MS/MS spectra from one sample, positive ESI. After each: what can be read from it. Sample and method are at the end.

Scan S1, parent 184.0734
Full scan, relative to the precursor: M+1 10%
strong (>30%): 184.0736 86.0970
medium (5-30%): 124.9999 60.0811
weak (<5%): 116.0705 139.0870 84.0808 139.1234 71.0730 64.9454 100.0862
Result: The ion is C5H15NO4P+. Retention time: 10.2 min. Energy setting: 30.
Peak assignments: 60.0811 C3H10N+ (C2H5O4P lost) | 84.0808 C5H10N+ (H5O4P lost) | 86.0970 C5H12N+ (H3PO4 lost) | 124.9999 C2H6O4P+ (C3H9N lost) | 184.0736 C5H15NO4P+ (precursor)

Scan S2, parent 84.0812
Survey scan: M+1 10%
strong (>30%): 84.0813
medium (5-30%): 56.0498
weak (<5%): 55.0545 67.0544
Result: The ion is C5H10N+. Retention time: 10.2 min. Energy setting: 30.
Possible structures (probability): Prolinol, OCC1CCCN1 as [M+H-H2O]+ 0.14 | piperidin-3-ol, OC1CCCNC1 as [M+H-H2O]+ 0.10 | Tetrahydropyridine, C1=CNCCC1 as [M+H]+ 0.05 | something else 0.71
Peak assignments: 55.0545 C4H7+ (CH3N lost) | 56.0498 C3H6N+ (C2H4 lost) | 67.0544 C5H7+ (NH3 lost) | 84.0813 C5H10N+ (precursor)

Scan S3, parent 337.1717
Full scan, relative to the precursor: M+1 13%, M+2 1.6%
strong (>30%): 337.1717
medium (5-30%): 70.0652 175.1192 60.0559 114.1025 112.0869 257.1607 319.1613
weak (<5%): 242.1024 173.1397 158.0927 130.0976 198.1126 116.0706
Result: The ion is C12H25N4O7+. Retention time: 10.3 min. Energy setting: 30.
Peak assignments: 70.0652 C4H8N+ | 112.0869 C5H10N3+ | 114.1025 C5H12N3+ | 116.0706 C5H10NO2+ | 130.0976 C5H12N3O+ | 158.0927 C6H12N3O2+ (C6H13NO5 lost) | 173.1397 C7H17N4O+ (C5H8O6 lost) | 175.1192 C6H15N4O2+ (C6H10O5 lost) | 198.1126 C10H16NO3+ (C2H9N3O4 lost) | 242.1024 C11H16NO5+ (CH9N3O2 lost) | 257.1607 C11H21N4O3+ (CH4O4 lost) | 319.1613 C12H23N4O6+ (H2O lost) | 337.1717 C12H25N4O7+ (precursor)

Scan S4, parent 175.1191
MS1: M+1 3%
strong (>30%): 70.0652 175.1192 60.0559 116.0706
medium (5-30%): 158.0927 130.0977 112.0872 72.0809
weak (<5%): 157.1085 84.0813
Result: Neutral formula C6H14N4O2 ([M+H]+); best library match Arginine, SMILES C(=N)(N)NCCCC(N)C(=O)O. Retention time: 10.3 min. Energy setting: 30.
Peak assignments: 70.0652 C4H8N+ (C2H7N3O2 lost) | 72.0809 C4H10N+ (C2H5N3O2 lost) | 112.0872 C5H10N3+ (CH5NO2 lost) | 116.0706 C5H10NO2+ (CH5N3 lost) | 130.0977 C5H12N3O+ (CH3NO lost) | 157.1085 C6H13N4O+ (H2O lost) | 158.0927 C6H12N3O2+ (NH3 lost) | 175.1192 C6H15N4O2+ (precursor)

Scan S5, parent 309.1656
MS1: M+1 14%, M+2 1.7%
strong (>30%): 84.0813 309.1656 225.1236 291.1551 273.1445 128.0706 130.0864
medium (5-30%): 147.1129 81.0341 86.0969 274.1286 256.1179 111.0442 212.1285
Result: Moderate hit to fructosyl-lysine, NC(CCCCNCC(=O)C(O)C(O)C(O)CO)C(=O)O; C12H24N2O7 as [M+H]+. The formula is firmer than the structure. Retention time: 10.3 min. Energy setting: 30.
Peak assignments: 81.0341 C5H5O+ | 84.0813 C5H10N+ | 86.0969 C5H12N+ | 111.0442 C6H7O2+ (C6H18N2O5 lost) | 128.0706 C6H10NO2+ (C6H15NO5 lost) | 130.0864 C6H12NO2+ (C6H13NO5 lost) | 147.1129 C6H15N2O2+ (C6H10O5 lost) | 212.1285 C11H18NO3+ (CH7NO4 lost) | 225.1236 C11H17N2O3+ (CH8O4 lost) | 256.1179 C12H18NO5+ (2 H2O + NH3 lost) | 273.1445 C12H21N2O5+ (2 H2O lost) | 291.1551 C12H23N2O6+ (H2O lost) | 309.1656 C12H25N2O7+ (precursor)

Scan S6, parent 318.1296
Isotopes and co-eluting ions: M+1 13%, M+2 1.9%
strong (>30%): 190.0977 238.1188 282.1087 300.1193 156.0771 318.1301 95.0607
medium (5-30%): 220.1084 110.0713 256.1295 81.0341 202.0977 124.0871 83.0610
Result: Likely formula C12H19N3O7 ([M+H]+, ion C12H20N3O7+). Retention time: 10.3 min. Energy setting: 30.
Possible structures for C12H19N3O7 [M+H]+ (probability): <small>D</small>-Fructose-<small>L</small>-histidine, O=C(O)C(Cc1cnc[nH]1)NCC(=O)C(O)C(O)C(O)CO 0.20 | N-(1-Deoxy-1-fructosyl)histidine, O=C(O)C(Cc1c[nH]cn1)NCC1(O)OC(CO)C(O)C1O 0.12 | O=C(O)C(Cc1cnc[nH]1)NCC1(O)OCC(O)C(O)C1O 0.05 | something else 0.63
Peak assignments: 81.0341 C5H5O+ | 83.0610 C4H7N2+ | 95.0607 C5H7N2+ | 110.0713 C5H8N3+ | 124.0871 C6H10N3+ (C6H10O7 lost) | 156.0771 C6H10N3O2+ (C6H10O5 lost) | 190.0977 C10H12N3O+ (C2H8O6 lost) | 202.0977 C11H12N3O+ (CH8O6 lost) | 220.1084 C11H14N3O2+ (CH6O5 lost) | 238.1188 C11H16N3O3+ (CH4O4 lost) | 256.1295 C11H18N3O4+ (CH2O3 lost) | 282.1087 C12H16N3O5+ (2 H2O lost) | 300.1193 C12H18N3O6+ (H2O lost) | 318.1301 C12H20N3O7+ (precursor)

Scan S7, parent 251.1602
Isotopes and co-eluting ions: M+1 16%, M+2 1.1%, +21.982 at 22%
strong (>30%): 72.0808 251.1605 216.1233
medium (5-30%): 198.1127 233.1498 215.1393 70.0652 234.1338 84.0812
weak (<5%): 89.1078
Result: Likely formula C10H22N2O5 ([M+H]+, ion C10H23N2O5+). Retention time: 10.3 min. Energy setting: 30.
Possible structures for C10H22N2O5 [M+H]+ (probability): NCCCCNCC(=O)C(O)C(O)C(O)CO (in silico) 0.05 | NCCCCNC1C(O)OC(CO)C(O)C1O (in silico) 0.04 | NCCCCNCC1(O)OC(CO)C(O)C1O (in silico) 0.04 | NCCCCNC(C=O)C(O)C(O)C(O)CO (in silico) 0.03 | something else 0.84
Peak assignments: 70.0652 C4H8N+ (C6H15NO5 lost) | 72.0808 C4H10N+ (C6H13NO5 lost) | 84.0812 C5H10N+ (C5H13NO5 lost) | 198.1127 C10H16NO3+ (2 H2O + NH3 lost) | 215.1393 C10H19N2O3+ (2 H2O lost) | 216.1233 C10H18NO4+ (H2O + NH3 lost) | 233.1498 C10H21N2O4+ (H2O lost) | 234.1338 C10H20NO5+ (NH3 lost) | 251.1605 C10H23N2O5+ (precursor)

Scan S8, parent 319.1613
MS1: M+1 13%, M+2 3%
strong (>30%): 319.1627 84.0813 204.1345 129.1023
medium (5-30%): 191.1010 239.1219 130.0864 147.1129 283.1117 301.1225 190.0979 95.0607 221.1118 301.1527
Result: The ion is C12H23N4O6+. Another ion of the same compound would help confirm this. Retention time: 10.3 min. Energy setting: 30.
Peak assignments: 84.0813 C5H10N+ | 95.0607 C5H7N2+ | 129.1023 C6H13N2O+ (C6H10N2O5 lost) | 130.0864 C6H12NO2+ (C6H11N3O4 lost) | 147.1129 C6H15N2O2+ (C6H8N2O4 lost) | 190.0979 C10H12N3O+ (C2H11NO5 lost) | 204.1345 C8H18N3O3+ (C4H5NO3 lost) | 319.1627 C12H23N4O6+ (precursor)

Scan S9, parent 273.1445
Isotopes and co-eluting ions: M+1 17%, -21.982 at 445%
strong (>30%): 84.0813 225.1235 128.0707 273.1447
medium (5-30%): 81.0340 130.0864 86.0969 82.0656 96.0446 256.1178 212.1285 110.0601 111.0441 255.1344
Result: The ion is C12H21N2O5+. Retention time: 10.3 min. Energy setting: 30.
Peak assignments: 81.0340 C5H5O+ (C7H16N2O4 lost) | 82.0656 C5H8N+ (C7H13NO5 lost) | 84.0813 C5H10N+ (C7H11NO5 lost) | 86.0969 C5H12N+ (C7H9NO5 lost) | 96.0446 C5H6NO+ (C7H15NO4 lost) | 110.0601 C6H8NO+ (C6H13NO4 lost) | 111.0441 C6H7O2+ (C6H14N2O3 lost) | 128.0707 C6H10NO2+ (C6H11NO3 lost) | 130.0864 C6H12NO2+ (C6H9NO3 lost) | 212.1285 C11H18NO3+ (CH3NO2 lost) | 225.1235 C11H17N2O3+ (CH4O2 lost) | 255.1344 C12H19N2O4+ (H2O lost) | 256.1178 C12H18NO5+ (NH3 lost) | 273.1447 C12H21N2O5+ (precursor)

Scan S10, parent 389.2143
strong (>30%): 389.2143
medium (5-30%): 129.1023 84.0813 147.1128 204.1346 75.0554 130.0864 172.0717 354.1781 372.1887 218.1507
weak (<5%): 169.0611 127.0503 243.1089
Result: Likely formula C15H28N6O6 ([M+H]+, ion C15H29N6O6+). Retention time: 10.3 min. Energy setting: 30.
Peak assignments: 75.0554 C2H7N2O+ | 84.0813 C5H10N+ | 127.0503 C5H7N2O2+ | 129.1023 C6H13N2O+ | 130.0864 C6H12NO2+ | 147.1128 C6H15N2O2+ | 169.0611 C7H9N2O3+ | 172.0717 C6H10N3O3+ | 204.1346 C8H18N3O3+ (C7H11N3O3 lost) | 218.1507 C9H20N3O3+ (C6H9N3O3 lost) | 243.1089 C9H15N4O4+ (C6H14N2O2 lost) | 354.1781 C15H24N5O5+ (H2O + NH3 lost) | 372.1887 C15H26N5O6+ (NH3 lost) | 389.2143 C15H29N6O6+ (precursor)

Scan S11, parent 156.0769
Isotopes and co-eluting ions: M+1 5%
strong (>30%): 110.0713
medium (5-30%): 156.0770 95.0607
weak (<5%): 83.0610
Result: The ion is C6H10N3O2+. May be an in-source fragment. Retention time: 10.3 min. Energy setting: 30.
Peak assignments: 95.0607 C5H7N2+ (CH3NO2 lost) | 110.0713 C5H8N3+ (CH2O2 lost) | 156.0770 C6H10N3O2+ (precursor)

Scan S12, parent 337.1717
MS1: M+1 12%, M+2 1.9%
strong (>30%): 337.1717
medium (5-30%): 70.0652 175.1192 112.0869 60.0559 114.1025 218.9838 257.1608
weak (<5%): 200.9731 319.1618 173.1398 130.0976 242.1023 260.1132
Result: The ion is C12H25N4O7+. Retention time: 10.4 min. Energy setting: 30.
Peak assignments: 70.0652 C4H8N+ | 112.0869 C5H10N3+ | 114.1025 C5H12N3+ | 130.0976 C5H12N3O+ | 173.1398 C7H17N4O+ (C5H8O6 lost) | 175.1192 C6H15N4O2+ (C6H10O5 lost) | 242.1023 C11H16NO5+ (CH9N3O2 lost) | 257.1608 C11H21N4O3+ (CH4O4 lost) | 260.1132 C11H18NO6+ (CH7N3O lost) | 319.1618 C12H23N4O6+ (H2O lost) | 337.1717 C12H25N4O7+ (precursor)

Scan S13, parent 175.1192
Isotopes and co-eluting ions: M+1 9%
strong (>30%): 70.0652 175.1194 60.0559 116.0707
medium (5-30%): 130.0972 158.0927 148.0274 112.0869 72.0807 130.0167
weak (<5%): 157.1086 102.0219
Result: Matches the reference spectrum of Arginine. Formula C6H14N4O2, ion [M+H]+, structure N=C(N)NCCCC(N)C(=O)O. Retention time: 10.4 min. Energy setting: 30.
Peak assignments: 70.0652 C4H8N+ (C2H7N3O2 lost) | 72.0807 C4H10N+ (C2H5N3O2 lost) | 112.0869 C5H10N3+ (CH5NO2 lost) | 116.0707 C5H10NO2+ (CH5N3 lost) | 130.0972 C5H12N3O+ (CH3NO lost) | 157.1086 C6H13N4O+ (H2O lost) | 158.0927 C6H12N3O2+ (NH3 lost) | 175.1194 C6H15N4O2+ (precursor)

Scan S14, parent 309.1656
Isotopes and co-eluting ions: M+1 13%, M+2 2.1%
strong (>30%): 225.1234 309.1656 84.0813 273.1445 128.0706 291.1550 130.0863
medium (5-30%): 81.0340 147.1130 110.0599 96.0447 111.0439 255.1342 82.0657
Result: [M+H]+, C12H24N2O7, NC(CCCCNCC(=O)C(O)C(O)C(O)CO)C(=O)O, fructosyl-lysine [level 2]. Retention time: 10.4 min. Energy setting: 30.
Peak assignments: 81.0340 C5H5O+ | 82.0657 C5H8N+ | 84.0813 C5H10N+ | 96.0447 C5H6NO+ | 110.0599 C6H8NO+ (C6H17NO6 lost) | 111.0439 C6H7O2+ (C6H18N2O5 lost) | 128.0706 C6H10NO2+ (C6H15NO5 lost) | 130.0863 C6H12NO2+ (C6H13NO5 lost) | 147.1130 C6H15N2O2+ (C6H10O5 lost) | 225.1234 C11H17N2O3+ (CH8O4 lost) | 255.1342 C12H19N2O4+ (3 H2O lost) | 273.1445 C12H21N2O5+ (2 H2O lost) | 291.1550 C12H23N2O6+ (H2O lost) | 309.1656 C12H25N2O7+ (precursor)

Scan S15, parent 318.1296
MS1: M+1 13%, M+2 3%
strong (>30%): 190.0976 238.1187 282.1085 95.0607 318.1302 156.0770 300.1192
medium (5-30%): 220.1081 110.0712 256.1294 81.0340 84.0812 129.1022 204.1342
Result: Likely formula C12H19N3O7 ([M+H]+, ion C12H20N3O7+). Likely class: Carboxylic acids and derivatives. Retention time: 10.4 min. Energy setting: 30.
Possible structures for C12H19N3O7 [M+H]+ (probability): <small>D</small>-Fructose-<small>L</small>-histidine, O=C(O)C(Cc1cnc[nH]1)NCC(=O)C(O)C(O)C(O)CO 0.20 | N-(1-Deoxy-1-fructosyl)histidine, O=C(O)C(Cc1c[nH]cn1)NCC1(O)OC(CO)C(O)C1O 0.12 | O=C(O)C(Cc1cnc[nH]1)NCC1(O)OCC(O)C(O)C1O 0.05 | something else 0.63
Peak assignments: 81.0340 C5H5O+ | 84.0812 C5H10N+ | 95.0607 C5H7N2+ | 110.0712 C5H8N3+ | 129.1022 C6H13N2O+ (C6H7NO6 lost) | 156.0770 C6H10N3O2+ (C6H10O5 lost) | 190.0976 C10H12N3O+ (C2H8O6 lost) | 204.1342 C8H18N3O3+ (C4H2O4 lost) | 220.1081 C11H14N3O2+ (CH6O5 lost) | 238.1187 C11H16N3O3+ (CH4O4 lost) | 256.1294 C11H18N3O4+ (CH2O3 lost) | 282.1085 C12H16N3O5+ (2 H2O lost) | 300.1192 C12H18N3O6+ (H2O lost) | 318.1302 C12H20N3O7+ (precursor)

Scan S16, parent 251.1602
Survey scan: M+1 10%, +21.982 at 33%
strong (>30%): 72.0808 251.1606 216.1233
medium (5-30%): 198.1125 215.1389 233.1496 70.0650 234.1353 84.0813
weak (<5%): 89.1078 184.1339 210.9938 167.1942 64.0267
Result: Likely formula C10H22N2O5 ([M+H]+, ion C10H23N2O5+). Likely class: Organooxygen compounds. Retention time: 10.4 min. Energy setting: 30.
Possible structures for C10H22N2O5 [M+H]+ (probability): NCCCCNCC(=O)C(O)C(O)C(O)CO (in silico) 0.05 | NCCCCNC1C(O)OC(CO)C(O)C1O (in silico) 0.04 | NCCCCNCC1(O)OC(CO)C(O)C1O (in silico) 0.04 | NCCCCNC(C=O)C(O)C(O)C(O)CO (in silico) 0.03 | something else 0.84
Peak assignments: 70.0650 C4H8N+ (C6H15NO5 lost) | 72.0808 C4H10N+ (C6H13NO5 lost) | 84.0813 C5H10N+ (C5H13NO5 lost) | 89.1078 C4H13N2+ (C6H10O5 lost) | 198.1125 C10H16NO3+ (2 H2O + NH3 lost) | 215.1389 C10H19N2O3+ (2 H2O lost) | 216.1233 C10H18NO4+ (H2O + NH3 lost) | 233.1496 C10H21N2O4+ (H2O lost) | 251.1606 C10H23N2O5+ (precursor)

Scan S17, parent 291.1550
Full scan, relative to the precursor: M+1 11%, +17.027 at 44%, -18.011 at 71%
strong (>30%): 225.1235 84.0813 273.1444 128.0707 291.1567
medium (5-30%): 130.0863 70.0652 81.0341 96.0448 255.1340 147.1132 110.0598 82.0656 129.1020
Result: The ion is C12H23N2O6+. Retention time: 10.4 min. Energy setting: 30.
Peak assignments: 70.0652 C4H8N+ | 81.0341 C5H5O+ | 82.0656 C5H8N+ | 84.0813 C5H10N+ | 96.0448 C5H6NO+ (C7H17NO5 lost) | 110.0598 C6H8NO+ (C6H15NO5 lost) | 128.0707 C6H10NO2+ (C6H13NO4 lost) | 129.1020 C6H13N2O+ (C6H10O5 lost) | 130.0863 C6H12NO2+ (C6H11NO4 lost) | 147.1132 C6H15N2O2+ (C6H8O4 lost) | 225.1235 C11H17N2O3+ (CH6O3 lost) | 255.1340 C12H19N2O4+ (2 H2O lost) | 273.1444 C12H21N2O5+ (H2O lost) | 291.1567 C12H23N2O6+ (precursor)

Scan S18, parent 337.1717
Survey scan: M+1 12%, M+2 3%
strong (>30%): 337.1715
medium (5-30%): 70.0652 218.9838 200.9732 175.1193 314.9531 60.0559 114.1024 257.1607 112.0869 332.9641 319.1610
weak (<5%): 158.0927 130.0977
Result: Likely formula C12H24N4O7 ([M+H]+, ion C12H25N4O7+). Retention time: 10.5 min. Energy setting: 30.
Possible structures for C12H24N4O7 [M+H]+ (probability): N2-Fructopyranosylarginine, N=C(N)NCCCC(NCC1(O)OCC(O)C(O)C1O)C(=O)O 0.08 | NC(N)=NCCCC(NCC(=O)C(O)C(O)C(O)CO)C(=O)O 0.05 | something else 0.87
Peak assignments: 70.0652 C4H8N+ | 112.0869 C5H10N3+ | 114.1024 C5H12N3+ | 130.0977 C5H12N3O+ | 158.0927 C6H12N3O2+ (C6H13NO5 lost) | 175.1193 C6H15N4O2+ (C6H10O5 lost) | 257.1607 C11H21N4O3+ (CH4O4 lost) | 319.1610 C12H23N4O6+ (H2O lost) | 337.1715 C12H25N4O7+ (precursor)

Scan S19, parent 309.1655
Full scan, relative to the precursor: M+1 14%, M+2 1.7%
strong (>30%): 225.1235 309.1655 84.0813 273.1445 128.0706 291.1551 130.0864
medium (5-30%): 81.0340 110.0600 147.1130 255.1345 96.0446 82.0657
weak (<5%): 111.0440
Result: Neutral formula C12H24N2O7 ([M+H]+); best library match fructosyl-lysine, SMILES NC(CCCCNCC(=O)C(O)C(O)C(O)CO)C(=O)O. Retention time: 10.5 min. Energy setting: 30.
Peak assignments: 81.0340 C5H5O+ | 82.0657 C5H8N+ | 84.0813 C5H10N+ | 96.0446 C5H6NO+ | 110.0600 C6H8NO+ (C6H17NO6 lost) | 111.0440 C6H7O2+ (C6H18N2O5 lost) | 128.0706 C6H10NO2+ (C6H15NO5 lost) | 130.0864 C6H12NO2+ (C6H13NO5 lost) | 147.1130 C6H15N2O2+ (C6H10O5 lost) | 225.1235 C11H17N2O3+ (CH8O4 lost) | 255.1345 C12H19N2O4+ (3 H2O lost) | 273.1445 C12H21N2O5+ (2 H2O lost) | 291.1551 C12H23N2O6+ (H2O lost) | 309.1655 C12H25N2O7+ (precursor)

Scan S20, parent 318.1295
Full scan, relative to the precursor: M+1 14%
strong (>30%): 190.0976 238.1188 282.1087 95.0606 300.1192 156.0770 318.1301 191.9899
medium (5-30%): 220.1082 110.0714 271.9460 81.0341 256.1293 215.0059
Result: Likely formula C12H19N3O7 ([M+H]+, ion C12H20N3O7+). Retention time: 10.5 min. Energy setting: 30.
Possible structures for C12H19N3O7 [M+H]+ (probability): <small>D</small>-Fructose-<small>L</small>-histidine, O=C(O)C(Cc1cnc[nH]1)NCC(=O)C(O)C(O)C(O)CO 0.20 | N-(1-Deoxy-1-fructosyl)histidine, O=C(O)C(Cc1c[nH]cn1)NCC1(O)OC(CO)C(O)C1O 0.12 | O=C(O)C(Cc1cnc[nH]1)NCC1(O)OCC(O)C(O)C1O 0.05 | something else 0.63
Peak assignments: 81.0341 C5H5O+ | 95.0606 C5H7N2+ | 110.0714 C5H8N3+ | 156.0770 C6H10N3O2+ (C6H10O5 lost) | 190.0976 C10H12N3O+ (C2H8O6 lost) | 191.9899 C3H2N3O7+ (C9H18 lost) | 215.0059 C7H5NO7+• | 220.1082 C11H14N3O2+ (CH6O5 lost) | 238.1188 C11H16N3O3+ (CH4O4 lost) | 256.1293 C11H18N3O4+ (CH2O3 lost) | 282.1087 C12H16N3O5+ (2 H2O lost) | 300.1192 C12H18N3O6+ (H2O lost) | 318.1301 C12H20N3O7+ (precursor)

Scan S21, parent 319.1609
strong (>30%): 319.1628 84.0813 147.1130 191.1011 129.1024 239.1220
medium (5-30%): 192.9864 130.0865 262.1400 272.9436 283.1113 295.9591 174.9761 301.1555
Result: Likely formula C12H22N4O6 ([M+H]+, ion C12H23N4O6+). Retention time: 10.5 min. Energy setting: 30.
Peak assignments: 84.0813 C5H10N+ | 129.1024 C6H13N2O+ (C6H10N2O5 lost) | 130.0865 C6H12NO2+ (C6H11N3O4 lost) | 147.1130 C6H15N2O2+ (C6H8N2O4 lost) | 262.1400 C10H20N3O5+ (C2H3NO lost) | 319.1628 C12H23N4O6+ (precursor)

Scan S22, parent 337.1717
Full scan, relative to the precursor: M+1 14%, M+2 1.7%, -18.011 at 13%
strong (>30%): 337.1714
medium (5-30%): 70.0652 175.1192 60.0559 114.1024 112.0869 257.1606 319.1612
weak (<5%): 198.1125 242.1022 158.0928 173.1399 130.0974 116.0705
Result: Likely formula C12H24N4O7 ([M+H]+, ion C12H25N4O7+). Retention time: 10.5 min. Energy setting: 30.
Possible structures for C12H24N4O7 [M+H]+ (probability): N2-Fructopyranosylarginine, N=C(N)NCCCC(NCC1(O)OCC(O)C(O)C1O)C(=O)O 0.22 | NC(N)=NCCCC(NCC(=O)C(O)C(O)C(O)CO)C(=O)O 0.09 | NC(N)=NCCCC(NC1C(O)OC(CO)C(O)C1O)C(=O)O 0.05 | something else 0.64
Peak assignments: 70.0652 C4H8N+ | 112.0869 C5H10N3+ | 114.1024 C5H12N3+ | 116.0705 C5H10NO2+ | 130.0974 C5H12N3O+ | 158.0928 C6H12N3O2+ (C6H13NO5 lost) | 173.1399 C7H17N4O+ (C5H8O6 lost) | 175.1192 C6H15N4O2+ (C6H10O5 lost) | 198.1125 C10H16NO3+ (C2H9N3O4 lost) | 242.1022 C11H16NO5+ (CH9N3O2 lost) | 257.1606 C11H21N4O3+ (CH4O4 lost) | 319.1612 C12H23N4O6+ (H2O lost) | 337.1714 C12H25N4O7+ (precursor)

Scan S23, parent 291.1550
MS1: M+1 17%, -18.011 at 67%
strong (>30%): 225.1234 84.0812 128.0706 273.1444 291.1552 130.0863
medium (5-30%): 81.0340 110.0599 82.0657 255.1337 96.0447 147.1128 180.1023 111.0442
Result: The ion is C12H23N2O6+. Retention time: 10.5 min. Energy setting: 30.
Peak assignments: 81.0340 C5H5O+ | 82.0657 C5H8N+ | 84.0812 C5H10N+ | 96.0447 C5H6NO+ (C7H17NO5 lost) | 110.0599 C6H8NO+ (C6H15NO5 lost) | 111.0442 C6H7O2+ (C6H16N2O4 lost) | 128.0706 C6H10NO2+ (C6H13NO4 lost) | 130.0863 C6H12NO2+ (C6H11NO4 lost) | 147.1128 C6H15N2O2+ (C6H8O4 lost) | 180.1023 C10H14NO2+ (C2H9NO4 lost) | 225.1234 C11H17N2O3+ (CH6O3 lost) | 255.1337 C12H19N2O4+ (2 H2O lost) | 273.1444 C12H21N2O5+ (H2O lost) | 291.1552 C12H23N2O6+ (precursor)

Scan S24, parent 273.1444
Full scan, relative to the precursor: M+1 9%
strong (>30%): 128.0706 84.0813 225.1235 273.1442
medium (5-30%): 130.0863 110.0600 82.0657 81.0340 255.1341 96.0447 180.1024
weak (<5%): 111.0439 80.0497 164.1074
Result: The ion is C12H21N2O5+. Retention time: 10.5 min. Energy setting: 30.
Peak assignments: 80.0497 C5H6N+ (C7H15NO5 lost) | 81.0340 C5H5O+ (C7H16N2O4 lost) | 82.0657 C5H8N+ (C7H13NO5 lost) | 84.0813 C5H10N+ (C7H11NO5 lost) | 96.0447 C5H6NO+ (C7H15NO4 lost) | 110.0600 C6H8NO+ (C6H13NO4 lost) | 111.0439 C6H7O2+ (C6H14N2O3 lost) | 128.0706 C6H10NO2+ (C6H11NO3 lost) | 130.0863 C6H12NO2+ (C6H9NO3 lost) | 180.1024 C10H14NO2+ (C2H7NO3 lost) | 225.1235 C11H17N2O3+ (CH4O2 lost) | 255.1341 C12H19N2O4+ (H2O lost) | 273.1442 C12H21N2O5+ (precursor)

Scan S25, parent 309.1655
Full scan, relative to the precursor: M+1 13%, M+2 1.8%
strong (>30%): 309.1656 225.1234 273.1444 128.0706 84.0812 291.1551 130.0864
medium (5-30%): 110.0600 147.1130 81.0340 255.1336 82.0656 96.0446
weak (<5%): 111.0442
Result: C12H24N2O7, seen as [M+H]+. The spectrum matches fructosyl-lysine, NC(CCCCNCC(=O)C(O)C(O)C(O)CO)C(=O)O (MSI level 2). Retention time: 10.6 min. Energy setting: 30.
Peak assignments: 81.0340 C5H5O+ | 82.0656 C5H8N+ | 84.0812 C5H10N+ | 96.0446 C5H6NO+ | 110.0600 C6H8NO+ (C6H17NO6 lost) | 111.0442 C6H7O2+ (C6H18N2O5 lost) | 128.0706 C6H10NO2+ (C6H15NO5 lost) | 130.0864 C6H12NO2+ (C6H13NO5 lost) | 147.1130 C6H15N2O2+ (C6H10O5 lost) | 225.1234 C11H17N2O3+ (CH8O4 lost) | 255.1336 C12H19N2O4+ (3 H2O lost) | 273.1444 C12H21N2O5+ (2 H2O lost) | 291.1551 C12H23N2O6+ (H2O lost) | 309.1656 C12H25N2O7+ (precursor)

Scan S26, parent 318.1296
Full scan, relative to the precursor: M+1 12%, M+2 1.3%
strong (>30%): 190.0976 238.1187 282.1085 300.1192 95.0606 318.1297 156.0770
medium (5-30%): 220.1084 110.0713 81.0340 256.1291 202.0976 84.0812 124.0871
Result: Likely formula C12H19N3O7 ([M+H]+, ion C12H20N3O7+). Retention time: 10.6 min. Energy setting: 30.
Possible structures for C12H19N3O7 [M+H]+ (probability): <small>D</small>-Fructose-<small>L</small>-histidine, O=C(O)C(Cc1cnc[nH]1)NCC(=O)C(O)C(O)C(O)CO 0.20 | N-(1-Deoxy-1-fructosyl)histidine, O=C(O)C(Cc1c[nH]cn1)NCC1(O)OC(CO)C(O)C1O 0.12 | O=C(O)C(Cc1cnc[nH]1)NCC1(O)OCC(O)C(O)C1O 0.05 | something else 0.63
Peak assignments: 81.0340 C5H5O+ | 84.0812 C5H10N+ | 95.0606 C5H7N2+ | 110.0713 C5H8N3+ | 124.0871 C6H10N3+ (C6H10O7 lost) | 156.0770 C6H10N3O2+ (C6H10O5 lost) | 190.0976 C10H12N3O+ (C2H8O6 lost) | 202.0976 C11H12N3O+ (CH8O6 lost) | 220.1084 C11H14N3O2+ (CH6O5 lost) | 238.1187 C11H16N3O3+ (CH4O4 lost) | 256.1291 C11H18N3O4+ (CH2O3 lost) | 282.1085 C12H16N3O5+ (2 H2O lost) | 300.1192 C12H18N3O6+ (H2O lost) | 318.1297 C12H20N3O7+ (precursor)

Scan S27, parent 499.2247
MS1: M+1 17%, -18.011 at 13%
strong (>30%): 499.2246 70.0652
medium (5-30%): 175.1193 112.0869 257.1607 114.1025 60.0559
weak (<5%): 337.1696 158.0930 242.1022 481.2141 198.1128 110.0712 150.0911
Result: Likely formula C18H34N4O12 ([M+H]+, ion C18H35N4O12+). Retention time: 10.6 min. Energy setting: 30.
Possible structures for C18H34N4O12 [M+H]+ (probability): N2-Maltulosylarginine, N=C(N)NCCCC(NCC1(O)OCC(OC2OC(CO)C(O)C(O)C2O)C(O)C1O)C(=O)O 0.10 | NC(N)=NCCCC(NCC1(O)OCC(O)C(OC2OC(CO)C(O)C(O)C2O)C1O)C(=O)O 0.09 | something else 0.81
Peak assignments: 70.0652 C4H8N+ | 110.0712 C5H8N3+ | 112.0869 C5H10N3+ | 114.1025 C5H12N3+ | 150.0911 C9H12NO+ | 158.0930 C6H12N3O2+ | 175.1193 C6H15N4O2+ | 198.1128 C10H16NO3+ | 242.1022 C11H16NO5+ | 257.1607 C11H21N4O3+ | 481.2141 C18H33N4O11+ (H2O lost) | 499.2246 C18H35N4O12+ (precursor)

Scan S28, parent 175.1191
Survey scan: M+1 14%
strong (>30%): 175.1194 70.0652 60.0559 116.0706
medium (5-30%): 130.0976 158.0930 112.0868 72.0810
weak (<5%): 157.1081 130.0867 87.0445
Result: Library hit: Arginine; C6H14N4O2; [M+H]+; N=C(N)NCCCC(N)C(=O)O. Retention time: 10.6 min. Energy setting: 30.
Peak assignments: 70.0652 C4H8N+ (C2H7N3O2 lost) | 72.0810 C4H10N+ (C2H5N3O2 lost) | 112.0868 C5H10N3+ (CH5NO2 lost) | 116.0706 C5H10NO2+ (CH5N3 lost) | 130.0976 C5H12N3O+ (CH3NO lost) | 157.1081 C6H13N4O+ (H2O lost) | 158.0930 C6H12N3O2+ (NH3 lost) | 175.1194 C6H15N4O2+ (precursor)

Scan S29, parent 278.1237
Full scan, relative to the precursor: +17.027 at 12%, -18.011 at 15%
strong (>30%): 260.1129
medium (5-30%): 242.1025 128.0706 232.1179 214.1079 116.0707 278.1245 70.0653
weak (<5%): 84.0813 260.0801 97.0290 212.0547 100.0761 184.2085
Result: Likely formula C11H19NO7 ([M+H]+, ion C11H20NO7+). Retention time: 10.6 min. Energy setting: 30.
Possible structures for C11H19NO7 [M+H]+ (probability): N-(1-Deoxy-1-fructosyl)proline, O=C(O)C1CCCN1CC1(O)OC(CO)C(O)C1O 0.18 | O=C(O)C1CCCN1CC1(O)OCC(O)C(O)C1O 0.16 | O=C(OCC1OC(O)C(O)C(O)C1O)C1CCCN1 0.04 | O=CC(O)C(O)C(O)C(O)CN1CCCC1C(=O)O (in silico) 0.04 | something else 0.58
Peak assignments: 70.0653 C4H8N+ | 84.0813 C5H10N+ (C6H10O7 lost) | 97.0290 C5H5O2+ (C6H15NO5 lost) | 116.0707 C5H10NO2+ (C6H10O5 lost) | 128.0706 C6H10NO2+ (C5H10O5 lost) | 214.1079 C10H16NO4+ (CH2O2 + H2O lost) | 232.1179 C10H18NO5+ (CH2O2 lost) | 242.1025 C11H16NO5+ (2 H2O lost) | 260.1129 C11H18NO6+ (H2O lost) | 278.1245 C11H20NO7+ (precursor)

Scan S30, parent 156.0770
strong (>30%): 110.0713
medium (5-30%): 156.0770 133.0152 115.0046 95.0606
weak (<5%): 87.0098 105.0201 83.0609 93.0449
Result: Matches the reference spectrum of histidine. Formula C6H9N3O2, ion [M+H]+, structure NC(Cc1cnc[nH]1)C(=O)O. Co-elutes with S26, which gives this ion as a fragment: possibly formed in the source. Retention time: 10.6 min. Energy setting: 30.
Peak assignments: 83.0609 C4H7N2+ (C2H3NO2 lost) | 93.0449 C5H5N2+ (CH5NO2 lost) | 95.0606 C5H7N2+ (CH3NO2 lost) | 110.0713 C5H8N3+ histidine immonium | 156.0770 C6H10N3O2+ (precursor)

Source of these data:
Acquired on: Thermo Q Exactive HF hybrid Orbitrap
Study design: Mice of the genetically resistant CBA/J strain were switched for two days to a free L-amino acid diet, a casein diet or vivarium chow, without infection. Small intestinal content metabolomics asks how dietary amino acids change the gut metabolome that supports Salmonella Typhimurium colonization.
Run type: pooled QC
Sample: chromatography: HILIC; XBridge BEH Amide (100 x 2.1mm,2.5um); material: Feces
Title: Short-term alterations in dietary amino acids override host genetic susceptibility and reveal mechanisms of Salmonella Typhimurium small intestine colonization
